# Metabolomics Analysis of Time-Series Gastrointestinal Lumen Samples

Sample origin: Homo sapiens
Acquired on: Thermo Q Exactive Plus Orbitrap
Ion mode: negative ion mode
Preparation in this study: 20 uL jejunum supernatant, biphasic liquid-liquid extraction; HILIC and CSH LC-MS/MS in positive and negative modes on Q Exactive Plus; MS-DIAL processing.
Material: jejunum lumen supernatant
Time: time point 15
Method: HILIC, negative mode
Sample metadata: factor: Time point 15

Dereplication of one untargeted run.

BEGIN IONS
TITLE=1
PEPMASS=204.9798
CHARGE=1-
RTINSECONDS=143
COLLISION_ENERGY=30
61.9867 23
79.9558 118
80.9635 126 HO3S-
97.0277 92 C5H5O2-
99.9239 28
125.0227 999 C6H5O3-
161.0587 49
204.9800 387 C6H5O6S- (precursor)
END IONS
C6H5O6S-; most likely C6H6O6S as [M-H]-. No structure assigned. Confidence 0.99.

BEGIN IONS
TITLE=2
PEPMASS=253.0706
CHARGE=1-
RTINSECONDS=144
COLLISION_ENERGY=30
59.0124 33 C2H3O2-
96.9586 67
97.0286 28 C5H5O2-
123.0437 30 C7H7O2-
135.0440 32 C8H7O2-
137.0229 29 C7H5O3-
137.0593 114 C8H9O2-
139.0380 39 C7H7O3-
153.0547 66 C8H9O3-
181.0488 49 C9H9O4-
191.0706 36
193.0492 44 C10H9O4-
209.0804 116 C11H13O4-
211.0595 51 C10H11O5-
253.0707 999 C12H13O6- (precursor)
END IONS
The ion is C12H13O6-. Confidence 1.00.

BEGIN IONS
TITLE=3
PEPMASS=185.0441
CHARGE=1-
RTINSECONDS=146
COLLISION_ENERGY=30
59.0123 31 C2H3O2-
88.9912 20
97.0643 28 C6H9O-
113.0227 687 C5H5O3-
123.0443 28 C7H7O2-
141.0543 270 C7H9O3-
141.0914 26
167.0333 296 C8H7O4-
185.0440 999 C8H9O5- (precursor)
END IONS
C8H9O5-; most likely C8H10O5 as [M-H]-. No structure assigned. Confidence 0.87.
Ranked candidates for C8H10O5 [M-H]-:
  3-[(3S,4S)-4-methyl-2,5-dioxooxolan-3-yl]propanoic acid, CC1C(=O)OC(=O)C1CCC(=O)O 7%
  3-(2,6-dioxooxan-3-yl)propanoic acid, O=C(O)CCC1CCC(=O)OC1=O 4%
  other 89%

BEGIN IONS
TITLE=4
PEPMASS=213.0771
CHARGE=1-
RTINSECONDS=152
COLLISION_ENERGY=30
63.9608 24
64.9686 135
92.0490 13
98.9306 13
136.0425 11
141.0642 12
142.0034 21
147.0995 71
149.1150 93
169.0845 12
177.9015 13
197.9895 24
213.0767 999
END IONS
Unknown.

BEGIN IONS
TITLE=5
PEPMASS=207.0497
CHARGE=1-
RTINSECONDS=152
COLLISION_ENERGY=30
52.0052 112
85.0284 138 C4H5O2-
89.0233 142 C3H5O3-
111.8837 111
131.0341 130 C5H7O4-
144.8262 141
160.0700 127
161.0447 999 C6H9O5-
164.0709 144
187.9640 158
END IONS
The ion is C7H11O7-. Confidence 0.97.

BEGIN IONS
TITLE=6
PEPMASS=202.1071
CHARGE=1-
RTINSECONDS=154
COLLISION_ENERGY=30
88.0381 23
130.0855 236 C6H12NO2-
158.1174 270 C8H16NO2-
202.1071 999 C9H16NO4- (precursor)
END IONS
C9H16NO4-; most likely C9H17NO4 as [M-H]-. No structure assigned. Class: Carboxylic acids and derivatives. Confidence 0.98.
Ranked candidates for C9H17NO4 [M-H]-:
  N-Lactoyl-leucine (N-Lac-Leu), CC(C)CC(NC(=O)C(C)O)C(=O)O 24%
  N-Lactoyl-isoleucine (N-Lac-Ile), CCC(C)C(NC(=O)C(C)O)C(=O)O (in silico) 4%
  other 72%

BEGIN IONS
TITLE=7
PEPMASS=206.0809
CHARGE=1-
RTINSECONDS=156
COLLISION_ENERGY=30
58.0283 264 C2H4NO-
70.0282 132 C3H4NO-
91.0537 148 C7H7-
147.0434 298 C9H7O2-
164.0701 999 C9H10NO2-
206.0811 443 C11H12NO3- (precursor)
END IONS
Neutral formula C11H13NO3 ([M-H]-); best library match N-acetylphenylalanine, SMILES CC(=O)NC(Cc1ccccc1)C(=O)O. Belongs to Organic acids and derivatives / Carboxylic acids and derivatives.

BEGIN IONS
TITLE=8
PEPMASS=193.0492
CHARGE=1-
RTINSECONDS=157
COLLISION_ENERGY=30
83.0124 29 C4H3O2-
97.0274 5
137.0594 15 C8H9O2-
149.0591 12 C9H9O2-
151.0383 10 C8H7O3-
165.0539 20 C9H9O3-
175.0386 52 C10H7O3-
193.0491 999 C10H9O4- (precursor)
END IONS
C10H9O4-; most likely C10H10O4 as [M-H]-. No structure assigned. Confidence 0.80.

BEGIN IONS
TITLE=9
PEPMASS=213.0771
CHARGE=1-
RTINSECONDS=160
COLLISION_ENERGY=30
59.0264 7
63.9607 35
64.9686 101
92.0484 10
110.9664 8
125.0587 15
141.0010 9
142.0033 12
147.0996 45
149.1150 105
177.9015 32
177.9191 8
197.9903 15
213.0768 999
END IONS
No confident match or formula.

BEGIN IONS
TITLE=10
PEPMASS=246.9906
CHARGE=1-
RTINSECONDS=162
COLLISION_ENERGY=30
79.9555 27
96.9584 91 HO4S- hydrogen sulfate
123.0436 65 C7H7O2-
152.0097 141 C7H4O4-•
167.0333 999 C8H7O4-
203.0005 24 C7H7O5S-
246.9900 163 C8H7O7S- (precursor)
END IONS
Putatively vanillic acid sulfateacid lactone (C8H8O7S, [M-H]-): COc1cc(C(=O)O)ccc1OS(=O)(=O)O. Belongs to Benzene and substituted derivatives.

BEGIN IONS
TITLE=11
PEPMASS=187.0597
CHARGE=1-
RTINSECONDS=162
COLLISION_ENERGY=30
59.0121 273
71.0484 93
73.0277 285
99.0798 109 C6H11O-
99.9240 94
115.0383 299 C5H7O3-
125.0592 602 C7H9O2-
125.0955 67
143.0697 999 C7H11O3-
151.0379 68 C8H7O3-
169.0484 266 C8H9O4-
187.0596 843 C8H11O5- (precursor)
END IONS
C8H11O5-; most likely C8H12O5 as [M-H]-. No structure assigned. Confidence 0.91.

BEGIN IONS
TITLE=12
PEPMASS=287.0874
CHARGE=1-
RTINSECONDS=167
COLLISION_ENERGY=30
125.0332 33
127.0738 32
200.9139 73
223.9461 31
241.0817 999 C10H13N2O5-
END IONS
The ion is C11H15N2O7-. Confidence 0.92.

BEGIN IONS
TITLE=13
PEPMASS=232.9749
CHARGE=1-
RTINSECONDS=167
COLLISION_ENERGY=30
96.9585 27
100.9245 26
109.0279 171 C6H5O2-
153.0177 999 C7H5O4-
232.9741 174 C7H5O7S- (precursor)
END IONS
C7H5O7S-; most likely C7H6O7S as [M-H]-. No structure assigned. Class: Organic sulfuric acids and derivatives. Confidence 0.98.
Ranked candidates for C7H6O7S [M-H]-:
  3,5-Dihydroxybenzoic acid sulfate, O=C(O)c1cc(O)cc(OS(=O)(=O)O)c1 37%
  4-Hydroxy-3-(sulfooxy)benzoic acid, O=C(O)c1ccc(O)c(OS(=O)(=O)O)c1 5%
  O=C(O)c1ccc(OS(=O)(=O)O)c(O)c1 4%
  other 54%

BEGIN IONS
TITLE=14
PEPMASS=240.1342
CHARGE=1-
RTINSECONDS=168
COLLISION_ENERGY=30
127.0493 66 C5H7N2O2-
165.0528 86
222.1234 999 C11H16N3O2-
222.1483 26
240.1337 343 C11H18N3O3- (precursor)
END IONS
C11H18N3O3-; most likely C11H19N3O3 as [M-H]-. No structure assigned. Class: Carboxylic acids and derivatives. Confidence 0.98.
Ranked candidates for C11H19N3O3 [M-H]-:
  CC(C)CC1NC(=O)C(CCC(N)=O)NC1=O 16%
  3-(5-butan-2-yl-3,6-dioxopiperazin-2-yl)propanamide, CCC(C)C1NC(=O)C(CCC(N)=O)NC1=O (in silico) 3%
  other 81%

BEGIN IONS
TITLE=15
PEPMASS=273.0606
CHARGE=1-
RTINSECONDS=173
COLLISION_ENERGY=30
76.0657 26
77.0902 23
97.0282 37 C5H5O2-
111.0071 151 C5H3O3-
113.0229 48 C5H5O3-
119.9039 27
125.0587 36 C7H9O2-
129.0177 112 C5H5O4-
139.0383 279 C7H7O3-
159.0281 57 C6H7O5-
169.0486 29 C8H9O4-
193.0494 102 C10H9O4-
229.0703 35 C10H13O6-
273.0601 999 C11H13O8- (precursor)
END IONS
The ion is C11H13O8-. Confidence 0.99.

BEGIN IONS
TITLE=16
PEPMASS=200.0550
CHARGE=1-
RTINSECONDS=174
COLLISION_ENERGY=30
86.0228 17
138.0542 67 C7H8NO2-
139.0385 530 C7H7O3-
156.0652 86 C7H10NO3-
182.0449 89 C8H8NO4-
200.0550 999 C8H10NO5- (precursor)
END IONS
C8H10NO5-; most likely C8H11NO5 as [M-H]-. No structure assigned. Confidence 0.74.

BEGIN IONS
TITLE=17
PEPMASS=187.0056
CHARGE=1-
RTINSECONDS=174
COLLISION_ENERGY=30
99.0257 999 C5H7S-
99.9241 50
125.0594 26
125.0958 79
143.0160 125 C6H7O2S-
143.0702 75
187.0059 126 C7H7O4S- (precursor)
END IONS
C7H7O4S-; most likely C7H8O4S as [M-H]-. No structure assigned. Confidence 0.92.
Ranked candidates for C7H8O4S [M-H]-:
  2-thiabicyclo[3.1.0]hexane-4,6-dicarboxylic acid, O=C(O)C1CSC2C(C(=O)O)C12 7%
  3,4-dihydro-2H-thiopyran-3,5-dicarboxylic acid, O=C(O)C1=CSCC(C(=O)O)C1 4%
  other 89%

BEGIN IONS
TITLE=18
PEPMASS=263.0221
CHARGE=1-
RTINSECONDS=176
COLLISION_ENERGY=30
79.9558 160
112.9699 22
123.0549 48
150.0306 567 C8H6O3-•
165.0541 999 C9H9O3-
175.0747 32
183.0649 102 C9H11O4-
203.0002 92 C7H7O5S-
219.0641 30
263.0221 909 C9H11O7S- (precursor)
END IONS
[M-H]- of C9H12O7S. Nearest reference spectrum 3-methoxy-4-hydroxyphenylglycol sulfate, O=S(=O)(O)OC(CO)c1ccc(O)c(OC)c1; the fit is partial, so an isomer is as likely. Compound class: Benzenoids > Phenols.
